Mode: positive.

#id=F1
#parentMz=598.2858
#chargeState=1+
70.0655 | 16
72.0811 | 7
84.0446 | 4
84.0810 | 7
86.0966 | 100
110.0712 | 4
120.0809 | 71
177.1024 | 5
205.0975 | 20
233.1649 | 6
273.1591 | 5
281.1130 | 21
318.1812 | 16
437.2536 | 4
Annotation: Fragments: 281.1130 C13H17N2O5+, 120.0809 C8H10N+, 86.0966 C5H12N+. Likely formula C30H39N5O8 ([M+H]+, ion C30H40N5O8+). Class: Polypeptides. Estimated probability 0.99. Elutes at 217 s.
Ranked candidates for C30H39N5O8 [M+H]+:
- CC(C)CC(NC(=O)CNC(=O)C(N)Cc1ccccc1)C(=O)NC(Cc1ccccc1)C(=O)NC(CC(=O)O)C(=O)O (in silico), p=17%
- something else, p=83%

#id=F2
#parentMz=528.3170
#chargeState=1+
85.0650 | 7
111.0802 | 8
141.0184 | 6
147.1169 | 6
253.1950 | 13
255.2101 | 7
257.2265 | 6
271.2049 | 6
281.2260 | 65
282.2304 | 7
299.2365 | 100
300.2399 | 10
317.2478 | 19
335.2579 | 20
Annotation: Main product ions: 335.2579 C21H35O3+, 317.2478 C21H33O2+, 299.2365 C21H31O+, 281.2260 C21H29+. Likely formula C27H42O9 ([M+NH4]+, ion C27H46NO9+). Class: Steroids and steroid derivatives. Estimated probability 0.95. Elutes at 260 s.

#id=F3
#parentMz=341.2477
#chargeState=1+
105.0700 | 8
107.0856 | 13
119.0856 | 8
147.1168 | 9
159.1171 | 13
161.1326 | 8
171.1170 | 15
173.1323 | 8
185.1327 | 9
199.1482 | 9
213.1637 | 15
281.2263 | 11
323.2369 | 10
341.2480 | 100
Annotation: Main product ions: 213.1637 C16H21+, 171.1170 C13H15+, 159.1171 C12H15+, 107.0856 C8H11+. The ion is C23H33O2+. Class: Steroids and steroid derivatives. Estimated probability 1.00. Elutes at 274 s.

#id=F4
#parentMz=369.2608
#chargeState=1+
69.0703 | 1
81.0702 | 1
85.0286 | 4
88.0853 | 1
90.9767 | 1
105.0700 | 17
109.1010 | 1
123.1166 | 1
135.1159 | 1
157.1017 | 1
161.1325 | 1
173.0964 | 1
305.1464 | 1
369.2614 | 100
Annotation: Likely formula C19H38O5 ([M+Na]+, ion C19H38NaO5+). Class: Fatty Acyls. This ion alone may not settle the call. Estimated probability 0.91. Elutes at 304 s.

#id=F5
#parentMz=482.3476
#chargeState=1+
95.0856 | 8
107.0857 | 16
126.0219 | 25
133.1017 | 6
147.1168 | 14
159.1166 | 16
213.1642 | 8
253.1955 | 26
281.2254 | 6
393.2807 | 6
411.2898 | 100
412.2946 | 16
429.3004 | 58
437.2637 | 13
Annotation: Main product ions: 429.3004 C27H41O4+, 411.2898 C27H39O3+. Likely formula C27H44O6 ([M+NH4]+, ion C27H48NO6+). Class: Steroids and steroid derivatives. Estimated probability 0.95. Elutes at 317 s.
Ranked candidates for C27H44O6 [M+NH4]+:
- CC(CC=CC(CO)C(=O)O)C1CCC2C3C(O)CC4CC(O)CCC4(C)C3CC(O)C12C, p=30%
- CC(=CCCC(C)C1CCC2C3C(O)CC4CC(O)CC(O)C4(C)C3CC(O)C12C)C(=O)O, p=4%
- something else, p=66%
